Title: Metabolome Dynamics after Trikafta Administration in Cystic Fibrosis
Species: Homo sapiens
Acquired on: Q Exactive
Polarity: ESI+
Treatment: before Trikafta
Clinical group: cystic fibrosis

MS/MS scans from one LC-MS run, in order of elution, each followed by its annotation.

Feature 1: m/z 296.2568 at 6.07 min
picco 57.0698 int. 1000 = C4H9+, picco 279.2299 int. 667 = C18H31O2+ (loss of NH3), picco 81.0694 int. 513 = C6H9+, picco 95.0850 int. 508 = C7H11+, picco 127.1111 int. 500 = C8H15O+ (loss of C10H19NO), picco 67.0540 int. 479 = C5H7+, picco 296.2575 int. 431 = C18H34NO2+ (precursor), picco 69.0696 int. 402 = C5H9+, picco 233.2247 int. 389 = C17H29+ (loss of CH5NO2), picco 93.0694 int. 387 = C7H9+, picco 83.0851 int. 366 = C6H11+, picco 135.1161 int. 346 = C10H15+ (loss of C8H19NO2), picco 109.1007 int. 336 = C8H13+ (loss of C10H21NO2), picco 121.1004 int. 313 = C9H13+ (loss of C9H21NO2), picco 107.0850 int. 312 = C8H11+ (loss of C10H23NO2), picco 261.2198 int. 312 = C18H29O+ (loss of H2O + NH3), picco 55.0542 int. 270 = C4H7+, picco 79.0538 int. 264 = C6H7+, picco 149.1321 int. 153 = C11H17+ (loss of C7H17NO2), picco 243.2100 int. 133 = C18H27+ (loss of 2 H2O + NH3), picco 169.1216 int. 132 = C10H17O2+ (loss of C8H17N), picco 119.0850 int. 121 = C9H11+ (loss of C9H23NO2), picco 55.0179 int. 109 = C3H3O+, picco 167.1418 int. 109 = C11H19O+ (loss of C7H15NO), picco 153.1269 int. 89 = C10H17O+ (loss of C8H17NO), picco 123.1161 int. 88 = C9H15+ (loss of C9H19NO2), picco 97.1006 int. 84 = C7H13+ (loss of C11H21NO2), picco 137.1318 int. 82 = C10H17+ (loss of C8H17NO2), picco 97.0642 int. 77 = C6H9O+ (loss of C12H25NO), picco 163.1474 int. 76 = C12H19+ (loss of C6H15NO2), picco 147.1161 int. 74 = C11H15+ (loss of C7H19NO2), picco 156.1012 int. 69 = C8H14NO2+ (loss of C10H20), picco 139.0747 int. 68 = C8H11O2+ (loss of C10H23N), picco 159.1167 int. 61 = C12H15+ (loss of C6H19NO2), picco 83.0487 int. 54 = C5H7O+, picco 177.1261 int. 54
The ion is C18H34NO2+. (p = 1.00)

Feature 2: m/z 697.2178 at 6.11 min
picco 449.1290 int. 1000, picco 521.1857 int. 802, picco 131.0486 int. 567 = C9H7O+, picco 503.1769 int. 407, picco 197.0397 int. 397, picco 103.0536 int. 378 = C8H7+, picco 223.0871 int. 126, picco 85.0279 int. 104 = C4H5O2+, picco 387.0911 int. 102, picco 291.1111 int. 99, picco 113.0227 int. 91 = C5H5O3+, picco 163.0659 int. 82 = C9H8FN2+, picco 224.0930 int. 72, picco 420.0956 int. 67, picco 73.0280 int. 63 = C3H5O2+, picco 151.8239 int. 52
Ion C32H36F3N2O12+, likely [M+H]+ of C32H35F3N2O12; structure open. Class: Indoles and derivatives. (p = 0.93).
Possible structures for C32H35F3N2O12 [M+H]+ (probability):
CC(C)(CO)c1cc2cc(NC(=O)C3(c4ccc5c(c4)OC(F)(F)O5)CC3)c(F)cc2n1CC(O)COC1OC(C(=O)O)C(O)C(O)C1O (in silico), p=0.07
CC(C)(COC1OC(C(=O)O)C(O)C(O)C1O)c1cc2cc(NC(=O)C3(c4ccc5c(c4)OC(F)(F)O5)CC3)c(F)cc2n1CC(O)CO (in silico), p=0.07
something else, p=0.86

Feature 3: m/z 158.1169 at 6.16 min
picco 112.1116 int. 1000 = C7H14N+ (loss of CH2O2), picco 102.0909 int. 513 = C5H12NO+ (loss of C3H4O), picco 56.0494 int. 407 = C3H6N+ (loss of C5H10O2), picco 86.0960 int. 407 = C5H12N+ (loss of C3H4O2), picco 57.0698 int. 269 = C4H9+ (loss of C4H7NO2), picco 102.0546 int. 229 = C4H8NO2+ (loss of C4H8), picco 69.0696 int. 215 = C5H9+ (loss of C3H7NO2), picco 158.1165 int. 198 = C8H16NO2+ (precursor), picco 70.0647 int. 126 = C4H8N+ (loss of C4H8O2), picco 130.0643 int. 86, picco 130.1219 int. 50 = C7H16NO+ (loss of CO), picco 67.0535 int. 44 = C5H7+ (loss of C3H9NO2)
Ion C8H16NO2+, likely [M+H]+ of C8H15NO2; structure open. (p = 0.92)

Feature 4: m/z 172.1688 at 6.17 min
picco 172.1684 int. 1000 = C10H22NO+ (precursor), picco 116.1063 int. 243 = C6H14NO+ (loss of C4H8), picco 130.1580 int. 187 = C8H20N+ (loss of C2H2O), picco 60.0442 int. 166 = C2H6NO+ (loss of C8H16), picco 57.0698 int. 118 = C4H9+ (loss of C6H13NO), picco 89.0706 int. 92, picco 148.9757 int. 69, picco 72.0442 int. 63 = C3H6NO+ (loss of C7H16), picco 107.9503 int. 53, picco 109.1004 int. 48 = C8H13+ (loss of C2H9NO), picco 89.9394 int. 46, picco 55.0543 int. 40 = C4H7+ (loss of C6H15NO), picco 153.0013 int. 37, picco 52.8983 int. 35, picco 51.9908 int. 32
Ion C10H22NO+, likely [M+H]+ of C10H21NO; structure open. Class: Carboxylic acids and derivatives. (p = 0.96).
Possible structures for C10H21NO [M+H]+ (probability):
N,N-Dibutylacetamide, CCCCN(CCCC)C(C)=O, p=0.50
something else, p=0.50

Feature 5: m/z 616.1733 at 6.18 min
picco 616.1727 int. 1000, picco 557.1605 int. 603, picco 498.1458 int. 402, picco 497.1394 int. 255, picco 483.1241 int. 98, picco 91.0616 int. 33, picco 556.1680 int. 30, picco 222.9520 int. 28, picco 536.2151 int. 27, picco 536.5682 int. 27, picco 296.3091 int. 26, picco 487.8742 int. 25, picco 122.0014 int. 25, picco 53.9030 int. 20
No confident match or formula.

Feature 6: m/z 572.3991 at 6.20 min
picco 84.0804 int. 1000 = C5H10N+, picco 129.1015 int. 923 = C6H13N2O+, picco 572.4000 int. 357 = C28H54N5O7+ (precursor), picco 483.3521 int. 114 = C25H47N4O5+ (loss of C3H7NO2), picco 91.0616 int. 71, picco 453.9076 int. 63, picco 465.3384 int. 62, picco 173.1168 int. 57 = C9H17O3+, picco 385.9690 int. 54, picco 186.1239 int. 53 = C8H16N3O2+, picco 56.0495 int. 45 = C3H6N+
Ion C28H54N5O7+, likely [M+H]+ of C28H53N5O7; structure open. Class: Polypeptides. (p = 0.97)

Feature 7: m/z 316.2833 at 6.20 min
picco 60.0443 int. 1000 = C2H6NO+, picco 280.2616 int. 246 = C18H34NO+ (loss of 2 H2O), picco 203.1266 int. 219, picco 67.0539 int. 190 = C5H7+, picco 81.0695 int. 161 = C6H9+, picco 139.1111 int. 158 = C9H15O+ (loss of C9H23NO2), picco 151.9402 int. 133, picco 93.0695 int. 119 = C7H9+, picco 204.1303 int. 110, picco 251.8647 int. 104, picco 133.9294 int. 98, picco 260.1915 int. 77, picco 121.1005 int. 77 = C9H13+ (loss of C9H25NO3), picco 59.9723 int. 71, picco 117.0141 int. 67, picco 241.1644 int. 64, picco 76.9723 int. 59, picco 70.0229 int. 58
The ion is C18H38NO3+. (p = 1.00).
Possible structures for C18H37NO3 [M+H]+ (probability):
Prosopine, CC(O)CCCCCCCCCCC1CCC(O)C(CO)N1, p=0.11
something else, p=0.89

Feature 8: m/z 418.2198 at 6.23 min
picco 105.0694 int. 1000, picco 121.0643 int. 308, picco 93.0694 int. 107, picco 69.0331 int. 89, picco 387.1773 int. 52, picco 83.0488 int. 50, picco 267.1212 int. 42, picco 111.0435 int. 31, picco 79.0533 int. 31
No annotation.

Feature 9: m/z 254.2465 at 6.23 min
picco 254.2463 int. 1000 = C16H32NO+ (precursor), picco 56.0495 int. 148 = C3H6N+ (loss of C13H26O), picco 55.0542 int. 130 = C4H7+ (loss of C12H25NO), picco 224.2353 int. 124 = C15H30N+ (loss of CH2O), picco 69.0696 int. 110 = C5H9+ (loss of C11H23NO), picco 67.0538 int. 99 = C5H7+ (loss of C11H25NO), picco 81.0694 int. 97 = C6H9+ (loss of C10H23NO), picco 236.2359 int. 72 = C16H30N+ (loss of H2O), picco 57.0698 int. 68 = C4H9+ (loss of C12H23NO), picco 83.0849 int. 60 = C6H11+ (loss of C10H21NO), picco 95.0849 int. 54 = C7H11+ (loss of C9H21NO), picco 79.0539 int. 51 = C6H7+ (loss of C10H25NO), picco 82.0647 int. 41 = C5H8N+ (loss of C11H24O), picco 83.0487 int. 39 = C5H7O+ (loss of C11H25N), picco 93.0692 int. 36 = C7H9+ (loss of C9H23NO), picco 109.1004 int. 33 = C8H13+ (loss of C8H19NO), picco 107.0851 int. 30 = C8H11+ (loss of C8H21NO), picco 58.0285 int. 26 = C2H4NO+ (loss of C14H28), picco 60.0443 int. 25 = C2H6NO+ (loss of C14H26), picco 97.1007 int. 22 = C7H13+ (loss of C9H19NO), picco 72.0439 int. 22 = C3H6NO+ (loss of C13H26), picco 70.0647 int. 20 = C4H8N+ (loss of C12H24O), picco 71.0850 int. 18 = C5H11+ (loss of C11H21NO), picco 86.0589 int. 18 = C4H8NO+ (loss of C12H24), picco 69.9057 int. 16, picco 96.0806 int. 16 = C6H10N+ (loss of C10H22O)
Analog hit: SPB 18:1;O2 | [M+H-H2O]+ | delta -28.0313 | -C2H4. Ion formula C16H32NO+. The link is tentative.

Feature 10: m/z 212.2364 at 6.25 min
picco 212.2361 int. 1000 = C14H30N+ (precursor), picco 58.0651 int. 495 = C3H8N+ (loss of C11H22), picco 70.0647 int. 249 = C4H8N+ (loss of C10H22), picco 108.9405 int. 29, picco 116.8918 int. 26
The ion is C14H30N+. (p = 0.98)

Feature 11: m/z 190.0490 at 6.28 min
picco 190.0488 int. 1000 = C10H8NO3+ (precursor), picco 149.0226 int. 252 = C8H5O3+ (loss of C2H3N), picco 172.0383 int. 201 = C10H6NO2+ (loss of H2O), picco 144.0435 int. 50 = C9H6NO+ (loss of CH2O2), picco 116.0487 int. 40 = C8H6N+ (loss of C2H2O3), picco 121.0278 int. 32 = C7H5O2+ (loss of C3H3NO), picco 65.0385 int. 16 = C5H5+ (loss of C5H3NO3), picco 128.0493 int. 16 = C9H6N+ (loss of CH2O3), picco 75.9870 int. 13
The ion is C10H8NO3+. (p = 1.00)

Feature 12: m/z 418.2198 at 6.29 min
picco 105.0694 int. 1000 = C8H9+, picco 121.0642 int. 326 = C8H9O+, picco 93.0695 int. 112 = C7H9+, picco 69.0330 int. 83 = C4H5O+, picco 387.1783 int. 65, picco 129.0540 int. 49 = C6H9O3+, picco 267.1210 int. 45 = C14H19O5+ (loss of C9H13NO), picco 147.0644 int. 42 = C6H11O4+
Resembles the [M+NH4]+ spectrum of Eplerenone (COC(=O)C1C=C2CC(=O)CCC2(C)C23OC2CC2(C)C(CCC24CCC(=O)O4)C13, m/z 432.2381); the precursor differs by -CH2. That gives C23H28O6 ([M+NH4]+). Probably one CH2 fewer (demethylated form or lower homolog); the site is not known.

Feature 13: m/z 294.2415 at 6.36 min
picco 57.0698 int. 1000 = C4H9+, picco 277.2147 int. 769 = C18H29O2+ (loss of NH3), picco 179.1422 int. 767 = C12H19O+ (loss of C6H13NO), picco 294.2416 int. 351 = C18H32NO2+ (precursor), picco 67.0540 int. 261 = C5H7+, picco 127.1110 int. 226 = C8H15O+ (loss of C10H17NO), picco 109.1005 int. 212 = C8H13+ (loss of C10H19NO2), picco 168.1369 int. 196 = C10H18NO+ (loss of C8H14O), picco 55.0542 int. 181 = C4H7+, picco 107.0850 int. 180 = C8H11+ (loss of C10H21NO2), picco 79.0538 int. 176 = C6H7+, picco 69.0697 int. 167 = C5H9+, picco 95.0487 int. 164 = C6H7O+ (loss of C12H25NO), picco 81.0692 int. 161 = C6H9+, picco 81.0329 int. 160 = C5H5O+, picco 93.0694 int. 159 = C7H9+, picco 133.1004 int. 154 = C10H13+ (loss of C8H19NO2), picco 151.1110 int. 146 = C10H15O+ (loss of C8H17NO), picco 105.0695 int. 135 = C8H9+ (loss of C10H23NO2), picco 115.9634 int. 126, picco 135.0802 int. 117 = C9H11O+ (loss of C9H21NO), picco 147.1161 int. 113 = C11H15+ (loss of C7H17NO2), picco 55.0178 int. 111 = C3H3O+, picco 109.0643 int. 105 = C7H9O+ (loss of C11H23NO), picco 259.2046 int. 102 = C18H27O+ (loss of H2O + NH3), picco 83.0848 int. 93 = C6H11+, picco 190.0456 int. 82, picco 97.0646 int. 70 = C6H9O+ (loss of C12H23NO), picco 114.1494 int. 67, picco 95.0845 int. 66 = C7H11+ (loss of C11H21NO2), picco 156.1013 int. 65 = C8H14NO2+ (loss of C10H18), picco 53.0387 int. 57 = C4H5+, picco 50.9675 int. 54
The ion is C18H32NO2+. (p = 0.99)

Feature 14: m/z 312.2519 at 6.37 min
picco 277.2143 int. 1000 = C18H29O2+ (loss of H2O + NH3), picco 57.0698 int. 805 = C4H9+, picco 179.1419 int. 685 = C12H19O+ (loss of C6H15NO2), picco 294.2403 int. 563 = C18H32NO2+ (loss of H2O), picco 295.2256 int. 385 = C18H31O3+ (loss of NH3), picco 67.0540 int. 260 = C5H7+, picco 81.0693 int. 235 = C6H9+, picco 127.1109 int. 210 = C8H15O+ (loss of C10H19NO2), picco 79.0538 int. 163 = C6H7+, picco 93.0694 int. 146 = C7H9+, picco 95.0485 int. 145 = C6H7O+, picco 109.1010 int. 138 = C8H13+, picco 105.0693 int. 124 = C8H9+, picco 55.0542 int. 121 = C4H7+, picco 83.0850 int. 119 = C6H11+, picco 151.1107 int. 115 = C10H15O+ (loss of C8H19NO2), picco 69.0694 int. 110 = C5H9+, picco 95.0849 int. 109 = C7H11+, picco 259.2058 int. 101 = C18H27O+ (loss of 2 H2O + NH3), picco 147.1161 int. 95 = C11H15+ (loss of C7H19NO3), picco 119.0845 int. 90 = C9H11+ (loss of C9H23NO3), picco 107.0850 int. 86 = C8H11+, picco 91.0642 int. 84, picco 133.1013 int. 83 = C10H13+ (loss of C8H21NO3), picco 81.0328 int. 65 = C5H5O+, picco 261.2642 int. 64, picco 84.1168 int. 57
The ion is C18H34NO3+. (p = 1.00)

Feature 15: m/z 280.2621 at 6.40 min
picco 280.2618 int. 1000 = C18H34NO+ (precursor), picco 56.0494 int. 177 = C3H6N+, picco 55.0542 int. 151 = C4H7+, picco 67.0541 int. 125 = C5H7+, picco 69.0696 int. 112 = C5H9+, picco 95.0851 int. 105 = C7H11+ (loss of C11H23NO), picco 81.0694 int. 95 = C6H9+ (loss of C12H25NO), picco 250.2508 int. 90 = C17H32N+ (loss of CH2O), picco 82.0645 int. 76 = C5H8N+ (loss of C13H26O), picco 262.2512 int. 66 = C18H32N+ (loss of H2O), picco 79.0537 int. 54 = C6H7+, picco 109.1005 int. 54 = C8H13+ (loss of C10H21NO), picco 93.0695 int. 45 = C7H9+ (loss of C11H25NO), picco 83.0849 int. 45 = C6H11+ (loss of C12H23NO), picco 91.0540 int. 29 = C7H7+ (loss of C11H27NO), picco 179.0481 int. 28, picco 107.0849 int. 28 = C8H11+ (loss of C10H23NO), picco 96.0804 int. 26 = C6H10N+ (loss of C12H24O), picco 149.1122 int. 23, picco 149.0211 int. 23, picco 80.0492 int. 23 = C5H6N+, picco 57.0699 int. 23 = C4H9+, picco 210.9399 int. 21
The ion is C18H34NO+. (p = 0.98)

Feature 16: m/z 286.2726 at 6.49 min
picco 268.2618 int. 1000 = C17H34NO+ (loss of H2O), picco 201.0535 int. 419, picco 69.0697 int. 162 = C5H9+, picco 56.0495 int. 147 = C3H6N+, picco 55.0542 int. 120 = C4H7+, picco 238.2525 int. 113 = C16H32N+ (loss of CH4O2), picco 135.0432 int. 113, picco 143.0483 int. 112, picco 115.0535 int. 103, picco 81.0694 int. 98 = C6H9+, picco 67.0539 int. 92 = C5H7+, picco 95.0849 int. 78 = C7H11+ (loss of C10H25NO2), picco 57.0697 int. 74 = C4H9+, picco 83.0850 int. 68 = C6H11+, picco 93.0693 int. 63 = C7H9+ (loss of C10H27NO2), picco 79.0538 int. 58 = C6H7+, picco 262.8907 int. 57, picco 171.0427 int. 50, picco 250.2509 int. 49 = C17H32N+ (loss of 2 H2O), picco 82.0646 int. 48 = C5H8N+, picco 263.8890 int. 45, picco 211.8811 int. 43, picco 71.0853 int. 37, picco 173.0592 int. 36, picco 234.8973 int. 36, picco 118.9667 int. 34
Ion C17H36NO2+, likely [M+H]+ of C17H35NO2; structure open. (p = 0.97)

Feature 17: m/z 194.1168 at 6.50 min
picco 194.1162 int. 1000 = C11H16NO2+ (precursor), picco 135.0432 int. 490 = C8H7O2+ (loss of C3H9N), picco 166.0850 int. 260 = C9H12NO2+ (loss of C2H4), picco 58.0650 int. 145 = C3H8N+ (loss of C8H8O2), picco 151.0617 int. 139, picco 179.0928 int. 139, picco 107.0485 int. 129 = C7H7O+ (loss of C4H9NO), picco 134.0587 int. 85 = C8H8NO+ (loss of C3H8O)
The ion is C11H16NO2+. (p = 1.00).
Possible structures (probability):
Ethyl 4-(dimethylamino)benzoate, CCOC(=O)c1ccc(N(C)C)cc1 as [M+H]+, p=0.24
2-ethoxy-4-[1-hydroxy-2-(methylamino)ethyl]phenol, CCOc1cc(C(O)CNC)ccc1O as [M+H-H2O]+, p=0.07
something else, p=0.69

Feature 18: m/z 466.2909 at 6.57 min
picco 184.0724 int. 1000 = C5H15NO4P+, picco 104.1065 int. 825 = C5H14NO+, picco 86.0960 int. 433 = C5H12N+, picco 466.2902 int. 415 = C22H45NO7P+ (precursor), picco 124.9994 int. 228 = C2H6O4P+, picco 60.0806 int. 110 = C3H10N+, picco 448.2750 int. 70, picco 283.1608 int. 52, picco 230.9423 int. 44, picco 70.0869 int. 38, picco 102.8865 int. 35
[M+H]+ of LPC 14:1, C22H44NO7P (rule-based lipid annotation).
